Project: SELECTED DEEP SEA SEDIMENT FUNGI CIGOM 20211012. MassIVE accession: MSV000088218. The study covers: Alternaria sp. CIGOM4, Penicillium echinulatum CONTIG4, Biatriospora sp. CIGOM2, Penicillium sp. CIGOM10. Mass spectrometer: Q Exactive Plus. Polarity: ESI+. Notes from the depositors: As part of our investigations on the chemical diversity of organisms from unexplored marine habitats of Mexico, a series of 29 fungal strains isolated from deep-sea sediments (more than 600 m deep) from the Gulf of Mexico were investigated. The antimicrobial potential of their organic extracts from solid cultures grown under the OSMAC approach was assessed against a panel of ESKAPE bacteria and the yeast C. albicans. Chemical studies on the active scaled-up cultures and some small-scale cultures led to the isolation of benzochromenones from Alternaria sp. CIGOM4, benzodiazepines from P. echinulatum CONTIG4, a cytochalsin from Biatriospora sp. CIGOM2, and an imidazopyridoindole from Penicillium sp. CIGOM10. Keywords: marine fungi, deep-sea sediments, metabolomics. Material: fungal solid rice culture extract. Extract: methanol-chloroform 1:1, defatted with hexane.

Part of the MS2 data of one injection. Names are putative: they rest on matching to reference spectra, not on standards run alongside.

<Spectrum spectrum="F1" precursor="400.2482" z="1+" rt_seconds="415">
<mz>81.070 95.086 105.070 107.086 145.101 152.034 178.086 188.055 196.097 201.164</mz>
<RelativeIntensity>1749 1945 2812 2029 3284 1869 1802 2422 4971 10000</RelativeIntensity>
<ion>"C6H9+" "C7H11+" "C8H9+" "C8H11+" "C11H13+" "C7H6NO3+" "C10H12NO2+" "" "C10H14NO3+" "C15H21+ loss of C9H13NO4"</ion>
</Spectrum>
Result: Level 3: C24H33NO4 | [M+H]+ | Altersetin or isomer | CC=CC=CC1C=CC2CC(C)CCC2C1(C)C(O)=C1C(=O)C(C(C)O)N=C1O The spectrum does not separate it from CC=CC=CC1C=CC2CC(C)CCC2C1(C)C(=O)c1c(O)[nH]c(C(C)O)c1O.

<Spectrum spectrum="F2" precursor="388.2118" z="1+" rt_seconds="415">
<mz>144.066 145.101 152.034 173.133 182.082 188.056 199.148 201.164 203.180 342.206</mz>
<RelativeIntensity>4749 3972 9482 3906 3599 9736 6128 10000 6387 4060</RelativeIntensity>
<ion>"C6H10NO3+" "C11H13+" "C7H6NO3+" "C13H17+" "C9H12NO3+" "C7H10NO5+" "C15H19+ loss of C7H11NO5" "C15H21+ loss of C7H9NO5" "C15H23+ loss of C7H7NO5" "C21H28NO3+ loss of CH2O2"</ion>
</Spectrum>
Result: The ion is C22H30NO5+. Estimated probability 1.00.

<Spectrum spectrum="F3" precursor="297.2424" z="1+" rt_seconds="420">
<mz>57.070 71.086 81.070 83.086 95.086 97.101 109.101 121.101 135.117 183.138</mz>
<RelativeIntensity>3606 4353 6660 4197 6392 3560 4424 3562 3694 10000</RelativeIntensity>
<ion>"C4H9+" "C5H11+" "C6H9+" "C6H11+" "C7H11+" "C7H13+" "C8H13+ loss of C10H20O3" "C9H13+ loss of C9H20O3" "C10H15+ loss of C8H18O3" "C11H19O2+ loss of C7H14O"</ion>
</Spectrum>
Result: The ion is C18H33O3+. Estimated probability 1.00.

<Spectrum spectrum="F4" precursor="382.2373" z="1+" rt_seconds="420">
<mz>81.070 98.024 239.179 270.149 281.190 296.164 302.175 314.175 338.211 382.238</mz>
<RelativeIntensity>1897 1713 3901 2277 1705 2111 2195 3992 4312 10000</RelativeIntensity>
<ion>"C6H9+" "C4H4NO2+" "C18H23+ loss of C6H9NO3" "C17H20NO2+ loss of C7H12O" "C20H25O+ loss of C4H7NO2" "C19H22NO2+ loss of C5H10O" "C18H24NO3+ loss of C6H8" "C19H24NO3+ loss of C5H8" "C22H28NO2+ loss of C2H4O" "precursor"</ion>
</Spectrum>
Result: The ion is C24H32NO3+. Estimated probability 1.00.
Possible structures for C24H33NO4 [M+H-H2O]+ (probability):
Altersetin, CC=CC=CC1C=CC2CC(C)CCC2C1(C)C(O)=C1C(=O)NC(C(C)O)C1=O: 0.30
something else: 0.70

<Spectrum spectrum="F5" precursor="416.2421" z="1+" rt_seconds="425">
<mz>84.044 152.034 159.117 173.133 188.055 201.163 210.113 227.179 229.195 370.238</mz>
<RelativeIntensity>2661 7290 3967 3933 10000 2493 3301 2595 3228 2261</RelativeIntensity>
<ion>"C4H6NO+" "C7H6NO3+" "" "C13H17+" "C7H10NO5+" "C15H21+" "C11H16NO3+" "C17H23+ loss of C7H11NO5" "C17H25+ loss of C7H9NO5" "C23H32NO3+ loss of CH2O2"</ion>
</Spectrum>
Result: Likely formula C24H33NO5 ([M+H]+, ion C24H34NO5+). Estimated probability 0.96.

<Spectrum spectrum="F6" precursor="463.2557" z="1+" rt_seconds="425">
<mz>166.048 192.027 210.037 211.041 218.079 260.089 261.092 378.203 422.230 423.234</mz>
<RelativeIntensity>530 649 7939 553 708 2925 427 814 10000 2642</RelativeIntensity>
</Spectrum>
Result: Unknown.

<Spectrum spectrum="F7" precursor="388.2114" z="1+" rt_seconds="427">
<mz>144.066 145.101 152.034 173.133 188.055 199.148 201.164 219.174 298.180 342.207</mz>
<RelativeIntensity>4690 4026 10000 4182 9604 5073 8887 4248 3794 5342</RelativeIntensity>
<ion>"C6H10NO3+" "C11H13+" "C7H6NO3+" "C13H17+" "C7H10NO5+" "C15H19+ loss of C7H11NO5" "C15H21+ loss of C7H9NO5" "C15H23O+ loss of C7H7NO4" "C19H24NO2+ loss of C3H6O3" "C21H28NO3+ loss of CH2O2"</ion>
</Spectrum>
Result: The ion is C22H30NO5+. Estimated probability 1.00.

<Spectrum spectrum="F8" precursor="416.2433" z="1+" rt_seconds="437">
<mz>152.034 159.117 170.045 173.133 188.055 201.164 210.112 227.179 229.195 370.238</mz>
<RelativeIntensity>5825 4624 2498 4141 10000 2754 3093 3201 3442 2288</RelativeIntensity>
<ion>"C7H6NO3+" "" "C7H8NO4+" "C13H17+" "C7H10NO5+" "C15H21+" "C11H16NO3+" "C17H23+ loss of C7H11NO5" "C17H25+ loss of C7H9NO5" "C23H32NO3+ loss of CH2O2"</ion>
</Spectrum>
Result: Likely formula C24H33NO5 ([M+H]+, ion C24H34NO5+). Estimated probability 0.96.

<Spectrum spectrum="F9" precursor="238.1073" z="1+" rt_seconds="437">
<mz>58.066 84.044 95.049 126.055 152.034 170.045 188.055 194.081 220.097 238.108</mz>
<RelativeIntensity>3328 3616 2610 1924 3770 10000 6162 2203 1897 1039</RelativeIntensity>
<ion>"C3H8N+ loss of C9H8O4" "C4H6NO+ loss of C8H10O3" "C6H7O+ loss of C6H9NO3" "C6H8NO2+ loss of C6H8O2" "C7H6NO3+ loss of C5H10O" "C7H8NO4+ loss of C5H8" "" "C10H12NO3+ loss of C2H4O" "C12H14NO3+ loss of H2O" "precursor"</ion>
</Spectrum>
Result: Likely formula C12H15NO4 ([M+H]+, ion C12H16NO4+). Estimated probability 0.94.

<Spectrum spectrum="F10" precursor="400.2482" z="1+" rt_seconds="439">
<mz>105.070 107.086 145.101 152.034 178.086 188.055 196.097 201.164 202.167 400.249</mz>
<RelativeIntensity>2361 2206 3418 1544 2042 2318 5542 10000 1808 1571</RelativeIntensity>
<ion>"C8H9+" "C8H11+" "C11H13+" "C7H6NO3+" "C10H12NO2+" "" "C10H14NO3+" "C15H21+ loss of C9H13NO4" "" "precursor"</ion>
</Spectrum>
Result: Tentative: Altersetin (C24H33NO4, [M+H]+), CC=CC=CC1C=CC2CC(C)CCC2C1(C)C(O)=C1C(=O)C(C(C)O)N=C1O, or a close isomer. Alternative with the same formula: CC=CC=CC1C=CC2CC(C)CCC2C1(C)C(=O)c1c(O)[nH]c(C(C)O)c1O. Belongs to Pyrrolines.

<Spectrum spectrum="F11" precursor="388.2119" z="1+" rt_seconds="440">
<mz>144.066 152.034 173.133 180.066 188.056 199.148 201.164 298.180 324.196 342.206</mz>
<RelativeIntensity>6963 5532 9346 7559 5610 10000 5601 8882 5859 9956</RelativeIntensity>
<ion>"C6H10NO3+" "C7H6NO3+" "C13H17+" "C9H10NO3+" "C7H10NO5+" "C15H19+ loss of C7H11NO5" "C15H21+ loss of C7H9NO5" "C19H24NO2+ loss of C3H6O3" "C21H26NO2+ loss of CH2O2 + H2O" "C21H28NO3+ loss of CH2O2"</ion>
</Spectrum>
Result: The ion is C22H30NO5+. Estimated probability 1.00.

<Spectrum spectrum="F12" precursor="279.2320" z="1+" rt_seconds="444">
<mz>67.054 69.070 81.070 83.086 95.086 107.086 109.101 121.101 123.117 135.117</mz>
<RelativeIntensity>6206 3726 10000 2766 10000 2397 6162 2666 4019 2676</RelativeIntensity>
<ion>"C5H7+" "C5H9+" "C6H9+ loss of C12H22O2" "C6H11+ loss of C12H20O2" "C7H11+ loss of C11H20O2" "C8H11+ loss of C10H20O2" "C8H13+ loss of C10H18O2" "C9H13+ loss of C9H18O2" "C9H15+ loss of C9H16O2" "C10H15+ loss of C8H16O2"</ion>
</Spectrum>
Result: The ion is C18H31O2+. Class: Fatty Acyls. Estimated probability 1.00.

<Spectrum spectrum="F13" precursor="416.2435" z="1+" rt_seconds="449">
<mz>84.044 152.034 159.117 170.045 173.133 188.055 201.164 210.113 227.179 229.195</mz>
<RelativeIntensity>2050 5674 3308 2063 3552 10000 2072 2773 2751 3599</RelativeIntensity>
<ion>"C4H6NO+" "C7H6NO3+" "" "C7H8NO4+" "C13H17+" "C7H10NO5+" "C15H21+" "C11H16NO3+" "C17H23+ loss of C7H11NO5" "C17H25+ loss of C7H9NO5"</ion>
</Spectrum>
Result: Likely formula C24H33NO5 ([M+H]+, ion C24H34NO5+). Estimated probability 0.96.

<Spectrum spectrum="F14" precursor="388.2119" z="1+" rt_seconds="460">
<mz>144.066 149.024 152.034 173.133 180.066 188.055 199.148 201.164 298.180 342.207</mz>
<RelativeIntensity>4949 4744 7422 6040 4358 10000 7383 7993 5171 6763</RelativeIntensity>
<ion>"C6H10NO3+" "C8H5O3+" "C7H6NO3+" "C13H17+" "C9H10NO3+" "C7H10NO5+" "C15H19+ loss of C7H11NO5" "C15H21+ loss of C7H9NO5" "C19H24NO2+ loss of C3H6O3" "C21H28NO3+ loss of CH2O2"</ion>
</Spectrum>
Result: The ion is C22H30NO5+. Estimated probability 1.00.

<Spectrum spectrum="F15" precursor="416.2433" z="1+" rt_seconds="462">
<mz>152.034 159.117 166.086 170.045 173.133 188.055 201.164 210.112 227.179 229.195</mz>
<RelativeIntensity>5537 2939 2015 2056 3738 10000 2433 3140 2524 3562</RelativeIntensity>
<ion>"C7H6NO3+" "" "C9H12NO2+" "C7H8NO4+" "C13H17+" "C7H10NO5+" "C15H21+" "C11H16NO3+" "C17H23+ loss of C7H11NO5" "C17H25+ loss of C7H9NO5"</ion>
</Spectrum>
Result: Likely formula C24H33NO5 ([M+H]+, ion C24H34NO5+). Estimated probability 0.98.

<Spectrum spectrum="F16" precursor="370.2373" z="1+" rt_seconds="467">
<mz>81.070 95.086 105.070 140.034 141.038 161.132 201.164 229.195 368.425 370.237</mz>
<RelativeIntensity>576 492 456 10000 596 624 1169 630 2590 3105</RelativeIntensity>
<ion>"C6H9+" "C7H11+" "C8H9+" "C6H6NO3+" "" "" "C15H21+ loss of C8H11NO3" "C17H25+ loss of C6H7NO3" "" "precursor"</ion>
</Spectrum>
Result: The ion is C23H32NO3+. Estimated probability 0.98.

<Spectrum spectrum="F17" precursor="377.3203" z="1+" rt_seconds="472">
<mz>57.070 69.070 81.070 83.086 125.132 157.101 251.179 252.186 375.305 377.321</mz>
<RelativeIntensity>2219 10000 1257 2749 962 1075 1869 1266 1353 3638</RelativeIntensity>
<ion>"C4H9+" "C5H9+" "C6H9+" "C6H11+" "C9H17+" "C12H13+" "C19H23+ loss of C9H18" "" "" "precursor"</ion>
</Spectrum>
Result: The ion is C28H41+. Class: Steroids and steroid derivatives. Estimated probability 1.00.

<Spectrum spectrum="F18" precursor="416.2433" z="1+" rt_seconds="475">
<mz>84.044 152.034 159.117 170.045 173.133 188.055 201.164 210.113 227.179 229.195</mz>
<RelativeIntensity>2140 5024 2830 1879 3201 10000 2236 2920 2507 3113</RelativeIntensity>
<ion>"C4H6NO+" "C7H6NO3+" "" "C7H8NO4+" "C13H17+" "C7H10NO5+" "C15H21+" "C11H16NO3+" "C17H23+ loss of C7H11NO5" "C17H25+ loss of C7H9NO5"</ion>
</Spectrum>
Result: Likely formula C24H33NO5 ([M+H]+, ion C24H34NO5+). Estimated probability 0.97.

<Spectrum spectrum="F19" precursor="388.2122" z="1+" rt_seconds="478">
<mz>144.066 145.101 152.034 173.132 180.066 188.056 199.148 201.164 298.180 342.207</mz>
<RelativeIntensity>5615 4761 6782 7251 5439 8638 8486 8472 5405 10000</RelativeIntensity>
<ion>"C6H10NO3+" "C11H13+" "C7H6NO3+" "C13H17+" "C9H10NO3+" "C7H10NO5+" "C15H19+ loss of C7H11NO5" "C15H21+ loss of C7H9NO5" "C19H24NO2+ loss of C3H6O3" "C21H28NO3+ loss of CH2O2"</ion>
</Spectrum>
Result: The ion is C22H30NO5+. Estimated probability 1.00.

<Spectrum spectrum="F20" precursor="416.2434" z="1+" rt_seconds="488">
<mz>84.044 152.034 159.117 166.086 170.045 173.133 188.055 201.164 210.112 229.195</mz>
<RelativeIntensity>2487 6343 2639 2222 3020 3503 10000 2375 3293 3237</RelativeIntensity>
<ion>"C4H6NO+" "C7H6NO3+" "" "C9H12NO2+" "C7H8NO4+" "C13H17+" "C7H10NO5+" "C15H21+" "C11H16NO3+" "C17H25+ loss of C7H9NO5"</ion>
</Spectrum>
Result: Likely formula C24H33NO5 ([M+H]+, ion C24H34NO5+). Estimated probability 0.97.

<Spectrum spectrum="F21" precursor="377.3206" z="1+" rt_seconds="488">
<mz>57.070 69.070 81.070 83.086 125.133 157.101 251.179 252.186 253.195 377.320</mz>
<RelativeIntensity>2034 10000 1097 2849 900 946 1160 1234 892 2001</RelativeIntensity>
<ion>"C4H9+" "C5H9+" "C6H9+" "C6H11+" "C9H17+" "C12H13+" "C19H23+ loss of C9H18" "" "C19H25+ loss of C9H16" "precursor"</ion>
</Spectrum>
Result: The ion is C28H41+. Class: Steroids and steroid derivatives. Estimated probability 1.00.

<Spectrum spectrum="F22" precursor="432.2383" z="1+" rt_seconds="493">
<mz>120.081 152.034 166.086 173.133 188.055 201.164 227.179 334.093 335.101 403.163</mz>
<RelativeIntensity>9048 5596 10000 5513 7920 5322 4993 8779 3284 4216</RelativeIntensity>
<ion>"C8H10N+" "C7H6NO3+" "C9H12NO2+" "C13H17+" "C7H10NO5+" "C15H21+" "C17H23+" "" "" ""</ion>
</Spectrum>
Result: Likely formula C24H33NO6 ([M+H]+, ion C24H34NO6+). Estimated probability 0.95.

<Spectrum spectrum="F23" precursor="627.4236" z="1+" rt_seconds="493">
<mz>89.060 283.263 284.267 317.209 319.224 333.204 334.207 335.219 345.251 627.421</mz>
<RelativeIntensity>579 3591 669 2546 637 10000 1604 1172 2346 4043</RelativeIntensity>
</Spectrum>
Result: No annotation.

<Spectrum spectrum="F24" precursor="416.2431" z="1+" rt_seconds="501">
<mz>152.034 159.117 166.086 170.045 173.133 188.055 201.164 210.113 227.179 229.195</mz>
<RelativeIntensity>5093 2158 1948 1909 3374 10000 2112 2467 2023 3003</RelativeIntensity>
<ion>"C7H6NO3+" "" "C9H12NO2+" "C7H8NO4+" "C13H17+" "C7H10NO5+" "C15H21+" "C11H16NO3+" "C17H23+ loss of C7H11NO5" "C17H25+ loss of C7H9NO5"</ion>
</Spectrum>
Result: The ion is C24H34NO5+. Estimated probability 1.00.

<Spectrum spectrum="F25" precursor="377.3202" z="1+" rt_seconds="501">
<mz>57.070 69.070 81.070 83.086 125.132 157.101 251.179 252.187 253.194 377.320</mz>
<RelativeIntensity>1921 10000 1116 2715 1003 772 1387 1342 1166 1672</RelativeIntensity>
<ion>"C4H9+" "C5H9+" "C6H9+" "C6H11+" "C9H17+" "C12H13+" "C19H23+ loss of C9H18" "C19H24+•" "C19H25+ loss of C9H16" "precursor"</ion>
</Spectrum>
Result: The ion is C28H41+. Class: Steroids and steroid derivatives. Estimated probability 1.00.

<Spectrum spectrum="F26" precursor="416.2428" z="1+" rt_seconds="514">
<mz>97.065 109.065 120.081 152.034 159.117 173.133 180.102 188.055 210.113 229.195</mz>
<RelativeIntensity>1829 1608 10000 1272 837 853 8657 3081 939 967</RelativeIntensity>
<ion>"C6H9O+" "C7H9O+" "C8H10N+" "C7H6NO3+" "" "C13H17+" "C10H14NO2+" "C7H10NO5+" "C11H16NO3+" "C17H25+ loss of C7H9NO5"</ion>
</Spectrum>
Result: The ion is C24H34NO5+. Estimated probability 0.92.

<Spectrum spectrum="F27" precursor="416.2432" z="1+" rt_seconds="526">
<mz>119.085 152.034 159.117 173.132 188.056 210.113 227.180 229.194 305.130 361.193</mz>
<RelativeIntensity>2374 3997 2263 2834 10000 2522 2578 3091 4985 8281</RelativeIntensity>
<ion>"C9H11+" "C7H6NO3+" "" "C13H17+" "C7H10NO5+" "C11H16NO3+" "C17H23+ loss of C7H11NO5" "C17H25+ loss of C7H9NO5" "" ""</ion>
</Spectrum>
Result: Likely formula C24H33NO5 ([M+H]+, ion C24H34NO5+). Estimated probability 0.97.

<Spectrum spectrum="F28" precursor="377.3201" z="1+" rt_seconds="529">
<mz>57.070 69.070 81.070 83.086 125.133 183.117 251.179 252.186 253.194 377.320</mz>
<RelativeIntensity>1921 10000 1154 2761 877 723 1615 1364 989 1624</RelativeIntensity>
<ion>"C4H9+" "C5H9+" "C6H9+" "C6H11+" "C9H17+" "C14H15+ loss of C14H26" "C19H23+ loss of C9H18" "" "C19H25+ loss of C9H16" "precursor"</ion>
</Spectrum>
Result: The ion is C28H41+. Class: Steroids and steroid derivatives. Estimated probability 1.00.

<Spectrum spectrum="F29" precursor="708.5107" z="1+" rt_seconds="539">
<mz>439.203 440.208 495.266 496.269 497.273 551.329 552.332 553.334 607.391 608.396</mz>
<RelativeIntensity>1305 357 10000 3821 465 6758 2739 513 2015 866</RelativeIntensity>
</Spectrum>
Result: Not annotated.

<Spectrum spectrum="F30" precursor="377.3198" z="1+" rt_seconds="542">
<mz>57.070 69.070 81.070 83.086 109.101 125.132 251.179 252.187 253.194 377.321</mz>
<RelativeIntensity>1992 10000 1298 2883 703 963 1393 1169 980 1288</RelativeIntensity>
<ion>"C4H9+" "C5H9+" "C6H9+" "C6H11+" "C8H13+" "C9H17+" "C19H23+ loss of C9H18" "C19H24+•" "C19H25+ loss of C9H16" "precursor"</ion>
</Spectrum>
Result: The ion is C28H41+. Class: Steroids and steroid derivatives. Estimated probability 1.00.

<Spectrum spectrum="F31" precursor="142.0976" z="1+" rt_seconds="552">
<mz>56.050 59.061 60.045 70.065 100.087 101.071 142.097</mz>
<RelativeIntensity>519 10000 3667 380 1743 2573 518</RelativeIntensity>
<ion>"C3H6N+ loss of C3H6N2O" "C2H7N2+ loss of C4H5NO" "C2H6NO+ loss of C4H6N2" "" "C4H10N3+ loss of C2H2O" "C4H9N2O+ loss of C2H3N" "precursor"</ion>
</Spectrum>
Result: Likely formula C6H11N3O ([M+H]+, ion C6H12N3O+). Class: Carboxylic acids and derivatives. Estimated probability 0.93.

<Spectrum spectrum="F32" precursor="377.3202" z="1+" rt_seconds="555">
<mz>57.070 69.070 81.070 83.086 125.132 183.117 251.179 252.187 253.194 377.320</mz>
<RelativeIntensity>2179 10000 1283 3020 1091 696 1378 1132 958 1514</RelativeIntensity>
<ion>"C4H9+" "C5H9+" "C6H9+" "C6H11+" "C9H17+" "C14H15+ loss of C14H26" "C19H23+ loss of C9H18" "C19H24+•" "" "precursor"</ion>
</Spectrum>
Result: The ion is C28H41+. Class: Steroids and steroid derivatives. Estimated probability 1.00.

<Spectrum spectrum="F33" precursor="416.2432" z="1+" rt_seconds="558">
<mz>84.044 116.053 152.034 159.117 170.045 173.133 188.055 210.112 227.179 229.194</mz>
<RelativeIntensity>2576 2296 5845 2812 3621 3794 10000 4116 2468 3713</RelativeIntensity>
<ion>"C4H6NO+" "" "C7H6NO3+" "" "C7H8NO4+" "C13H17+" "C7H10NO5+" "C11H16NO3+" "C17H23+ loss of C7H11NO5" ""</ion>
</Spectrum>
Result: Likely formula C24H33NO5 ([M+H]+, ion C24H34NO5+). Estimated probability 0.98.

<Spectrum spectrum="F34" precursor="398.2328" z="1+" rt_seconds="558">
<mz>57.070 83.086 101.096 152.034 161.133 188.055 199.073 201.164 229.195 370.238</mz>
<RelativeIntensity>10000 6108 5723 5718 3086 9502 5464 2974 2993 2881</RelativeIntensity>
<ion>"C4H9+" "C6H11+" "C6H13O+" "C7H6NO3+" "" "" "" "C15H21+ loss of C9H11NO4" "C17H25+ loss of C7H7NO4" "C23H32NO3+ loss of CO"</ion>
</Spectrum>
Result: The ion is C24H32NO4+. This ion alone may not settle the call. Estimated probability 0.98.

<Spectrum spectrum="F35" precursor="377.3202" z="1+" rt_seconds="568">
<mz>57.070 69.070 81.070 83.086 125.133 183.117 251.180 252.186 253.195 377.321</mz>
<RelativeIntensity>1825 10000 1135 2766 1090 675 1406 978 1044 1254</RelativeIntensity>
<ion>"C4H9+" "C5H9+" "C6H9+" "C6H11+" "C9H17+" "C14H15+ loss of C14H26" "C19H23+ loss of C9H18" "" "C19H25+ loss of C9H16" "precursor"</ion>
</Spectrum>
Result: The ion is C28H41+. Class: Steroids and steroid derivatives. Estimated probability 1.00.

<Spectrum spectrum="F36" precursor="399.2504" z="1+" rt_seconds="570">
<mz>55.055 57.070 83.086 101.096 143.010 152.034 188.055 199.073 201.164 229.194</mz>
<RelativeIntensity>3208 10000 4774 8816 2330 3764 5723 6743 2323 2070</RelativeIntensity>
<ion>"C4H7+" "C4H9+" "C6H11+" "C6H13O+" "C2H8O5P+" "" "" "C6H16O5P+" "C15H21+ loss of C3H19O7P" "C17H25+ loss of CH15O7P"</ion>
</Spectrum>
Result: [M+H]+ of C18H39O7P: Tri(butoxyethyl)phosphate, CCCCOCCOP(=O)(OCCOCCCC)OCCOCCCC, or an isomer much like it. Estimated probability 0.91.
Possible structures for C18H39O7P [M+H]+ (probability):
Tri(butoxyethyl)phosphate, CCCCOCCOP(=O)(OCCOCCCC)OCCOCCCC: 0.13
something else: 0.87

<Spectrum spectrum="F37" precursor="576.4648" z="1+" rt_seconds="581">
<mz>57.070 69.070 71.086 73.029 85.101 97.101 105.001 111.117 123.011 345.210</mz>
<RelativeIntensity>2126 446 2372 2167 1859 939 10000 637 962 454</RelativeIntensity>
<ion>"C4H9+" "C5H9+" "C5H11+" "C3H5O2+" "C6H13+" "C7H13+" "C3H5O2S+" "C8H15+" "C3H7O3S+" ""</ion>
</Spectrum>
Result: Likely formula C32H62O5S ([M+NH4]+, ion C32H66NO5S+). Class: Carboxylic acids and derivatives. Estimated probability 0.91.
Possible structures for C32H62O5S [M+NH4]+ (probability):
CCCCCCCCCCCCCCOC(=O)CCS(=O)CCC(=O)OCCCCCCCCCCCC (in silico): 0.20
something else: 0.80

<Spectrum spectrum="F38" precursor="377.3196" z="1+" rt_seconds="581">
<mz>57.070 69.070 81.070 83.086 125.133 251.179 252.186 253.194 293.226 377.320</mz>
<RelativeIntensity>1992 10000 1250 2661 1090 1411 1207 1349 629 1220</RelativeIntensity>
<ion>"C4H9+" "C5H9+" "C6H9+" "C6H11+" "C9H17+" "C19H23+ loss of C9H18" "C19H24+•" "C19H25+ loss of C9H16" "C22H29+ loss of C6H12" "precursor"</ion>
</Spectrum>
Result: The ion is C28H41+. Class: Steroids and steroid derivatives. Estimated probability 1.00.
